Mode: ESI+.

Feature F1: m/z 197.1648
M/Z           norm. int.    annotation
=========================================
55.0549       44            C4H7+
83.0497       182           C5H7O+
98.0968       999           C6H12N+ loss of C5H9NO
180.1382      153           C11H18NO+ loss of NH3
197.1648      578           precursor
Assignment: The ion is C11H21N2O+. (p = 1.00). Eluted at 0.3 min.

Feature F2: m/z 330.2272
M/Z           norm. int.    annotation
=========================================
76.0763       115           C3H10NO+
81.0704       117           C6H9+
84.0813       81            C5H10N+
115.0392      63            C5H7O3+
116.1072      999           C6H14NO+
123.1170      282           C9H15+
142.1227      44            C8H16NO+
330.2272      164           precursor
Assignment: C17H32NO5+; most likely C17H31NO5 as [M+H]+. No structure assigned. Likely class: Fatty Acyls. (p = 0.97). Eluted at 0.3 min.
Ranked candidates for C17H31NO5 [M+H]+: COCCN1C(C)(C)CC(OC(=O)CCCC(=O)O)CC1(C)C (in silico): 0.09 | COCCN1C(C)(C)CC(OC(=O)CCC(=O)OC)CC1(C)C (in silico): 0.06 | none of these: 0.85

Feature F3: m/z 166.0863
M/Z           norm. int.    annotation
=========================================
118.0865      91
120.0810      999           C8H10N+ phenylalanine immonium
148.0392      67
166.0864      83            precursor
Assignment: [M+H]+ of C9H11NO2: Phenylalanine, NC(Cc1ccccc1)C(=O)O. Likely class: Carboxylic acids and derivatives. (p = 0.91). Eluted at 0.3 min.
Ranked candidates for C9H11NO2 [M+H]+: Phenylalanine, NC(Cc1ccccc1)C(=O)O: 0.91 | none of these: 0.09

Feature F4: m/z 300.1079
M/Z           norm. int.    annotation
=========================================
69.0341       99            C4H5O+
71.0497       61            C4H7O+
86.0970       97            C5H12N+
97.0288       270           C5H5O2+
102.0918      56            C5H12NO+
123.0553      55
123.1172      44            C9H15+
124.0395      999           C6H6NO2+
127.0392      124           C6H7O3+
218.8693      53
300.1064      258           precursor
Assignment: The ion is C13H18NO7+. (p = 1.00). Eluted at 0.3 min.
Ranked candidates for C13H17NO7 [M+H]+: COC1OC(COC(=O)c2ccccn2)C(O)C(O)C1O: 0.07 | COC1OC(COC(=O)c2cccnc2)C(O)C(O)C1O (in silico): 0.04 | none of these: 0.89

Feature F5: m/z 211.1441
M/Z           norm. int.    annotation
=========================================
58.0659       56            C3H8N+
70.0658       471           C4H8N+
83.0496       59            C5H7O+
86.0970       349           C5H12N+
98.0604       121           C5H8NO+
112.1124      999           C7H14N+ loss of C4H5NO2
114.0919      68            C6H12NO+ loss of C5H7NO
128.9872      44
138.1279      86            C9H16N+ loss of C2H3NO2
141.1023      65            C7H13N2O+ loss of C4H6O
180.1381      62
183.1492      119           C10H19N2O+ loss of CO
211.1445      890           precursor
Assignment: C11H19N2O2+; most likely C11H18N2O2 as [M+H]+. No structure assigned. Likely class: Carboxylic acids and derivatives. (p = 0.95). Eluted at 0.3 min.
Ranked candidates for C11H18N2O2 [M+H]+: Cyclo(proline-leucine), CC(C)CC1NC(=O)C2CCCN2C1=O: 0.44 | none of these: 0.56

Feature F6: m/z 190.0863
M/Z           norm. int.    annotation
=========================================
55.9350       65
72.9266       24
72.9377       37
90.9480       45
126.0551      53            C6H8NO2+ loss of C5H4
130.0652      500           C9H8N+ loss of C2H4O2
130.1230      24
142.0273      22
144.0809      67            C10H10N+ loss of CH2O2
144.1026      26
158.0601      252           C10H8NO+ loss of CH4O
162.0910      25            C10H12NO+ loss of CO
169.0524      97
172.0754      30            C11H10NO+ loss of H2O
179.9708      26
190.0862      999           precursor
Assignment: C11H12NO2+; most likely C11H11NO2 as [M+H]+. No structure assigned. (p = 0.92). Eluted at 0.4 min.
Ranked candidates for C11H11NO2 [M+H]+: Indole-3-propionic acid, O=C(O)CCc1c[nH]c2ccccc12: 0.23 | none of these: 0.77

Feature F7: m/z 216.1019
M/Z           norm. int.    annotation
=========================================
130.0654      182           C9H8N+ loss of C4H6O2
158.0601      999           C10H8NO+ loss of C3H6O
159.0676      53
216.1020      227           precursor
Assignment: C13H14NO2+; most likely C13H13NO2 as [M+H]+. No structure assigned. (p = 0.98). Eluted at 0.4 min.

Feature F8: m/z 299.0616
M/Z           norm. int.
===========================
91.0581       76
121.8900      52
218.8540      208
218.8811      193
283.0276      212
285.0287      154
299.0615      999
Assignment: No confident match or formula. Eluted at 0.5 min.

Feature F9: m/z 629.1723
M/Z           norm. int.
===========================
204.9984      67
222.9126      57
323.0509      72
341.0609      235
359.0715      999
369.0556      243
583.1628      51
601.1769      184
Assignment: No annotation. Eluted at 0.5 min.

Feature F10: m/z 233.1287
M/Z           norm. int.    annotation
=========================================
70.0658       999           C4H8N+
119.0493      52            C8H7O+
121.0653      112           C8H9O+
122.0605      85            C7H8NO+
136.0758      395           C8H10NO+ loss of C5H7NO
147.0445      90            C9H7O2+ loss of C4H10N2
164.0706      90            C9H10NO2+ loss of C4H7N
188.1071      474           C12H14NO+ loss of CH3NO
218.9573      158
233.1287      238           precursor
Assignment: The ion is C13H17N2O2+. (p = 1.00). Eluted at 0.5 min.

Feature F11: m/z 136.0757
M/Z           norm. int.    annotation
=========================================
91.0547       999           C7H7+ loss of CH3NO
119.0494      364           C8H7O+ loss of NH3
136.0756      344           precursor
Assignment: The ion is C8H10NO+. (p = 1.00). Eluted at 0.5 min.

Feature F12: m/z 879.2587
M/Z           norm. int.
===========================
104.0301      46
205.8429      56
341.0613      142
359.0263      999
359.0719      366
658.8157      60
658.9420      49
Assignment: No annotation. Eluted at 0.6 min.

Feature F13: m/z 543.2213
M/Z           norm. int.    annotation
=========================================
139.1489      41            C10H19+
217.9342      52
217.9720      210
218.0052      77
218.0979      42
262.1487      40
283.1053      999           C14H16N2NaO3+
303.3370      51
457.0857      41
Assignment: The ion is C28H32N4NaO6+. Another ion of the same compound would help confirm this. (p = 0.98). Eluted at 0.6 min.

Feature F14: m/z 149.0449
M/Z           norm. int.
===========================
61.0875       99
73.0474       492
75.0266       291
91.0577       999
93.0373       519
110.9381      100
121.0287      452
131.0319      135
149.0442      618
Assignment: Not annotated. Eluted at 0.6 min.

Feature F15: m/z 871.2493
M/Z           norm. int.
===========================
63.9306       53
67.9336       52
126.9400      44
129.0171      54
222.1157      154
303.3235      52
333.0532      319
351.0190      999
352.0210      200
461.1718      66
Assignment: Unknown. Eluted at 0.7 min.

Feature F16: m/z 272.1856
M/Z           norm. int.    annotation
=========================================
58.0658       999           C3H8N+
81.0702       102           C6H9+
84.0811       67            C5H10N+
116.1072      73            C6H14NO+
123.1168      196           C9H15+
140.1432      62            C9H18N+
272.1858      306           precursor
Assignment: C14H26NO4+; most likely C14H25NO4 as [M+H]+. No structure assigned. Likely class: Fatty Acyls. (p = 0.97). Eluted at 0.8 min.
Ranked candidates for C14H25NO4 [M+H]+: COC(=O)CCC(=O)OC1CC(C)(C)NC(C)(C)C1: 0.25 | CC1(C)CC(OC(=O)CCCC(=O)O)CC(C)(C)N1: 0.23 | CC(CC(=O)OC1CC(C)(C)NC(C)(C)C1)C(=O)O: 0.04 | none of these: 0.48

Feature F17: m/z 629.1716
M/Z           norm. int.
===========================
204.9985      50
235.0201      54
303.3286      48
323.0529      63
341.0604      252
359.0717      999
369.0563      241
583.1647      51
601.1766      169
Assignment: Unknown. Eluted at 0.9 min.

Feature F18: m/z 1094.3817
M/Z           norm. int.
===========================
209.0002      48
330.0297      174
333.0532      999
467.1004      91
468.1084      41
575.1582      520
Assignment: Unknown. Eluted at 0.9 min.

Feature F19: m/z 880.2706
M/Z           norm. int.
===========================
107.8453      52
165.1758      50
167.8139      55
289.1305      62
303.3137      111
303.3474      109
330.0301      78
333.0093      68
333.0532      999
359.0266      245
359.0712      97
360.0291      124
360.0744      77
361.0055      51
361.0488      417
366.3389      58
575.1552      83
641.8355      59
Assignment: No confident match or formula. Eluted at 1.0 min.

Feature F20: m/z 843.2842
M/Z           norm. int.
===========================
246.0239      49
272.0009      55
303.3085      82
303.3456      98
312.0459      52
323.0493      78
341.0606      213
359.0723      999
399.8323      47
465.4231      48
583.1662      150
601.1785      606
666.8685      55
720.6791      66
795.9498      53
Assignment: Unknown. Eluted at 1.0 min.

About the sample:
Organisms in the study include: Botrytis cinerea, Bacillus subtilis
MS platform: Q Exactive HF
Sample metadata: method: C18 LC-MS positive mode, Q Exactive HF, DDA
Study: Botrytis-Bacillus - Interaction
Tags: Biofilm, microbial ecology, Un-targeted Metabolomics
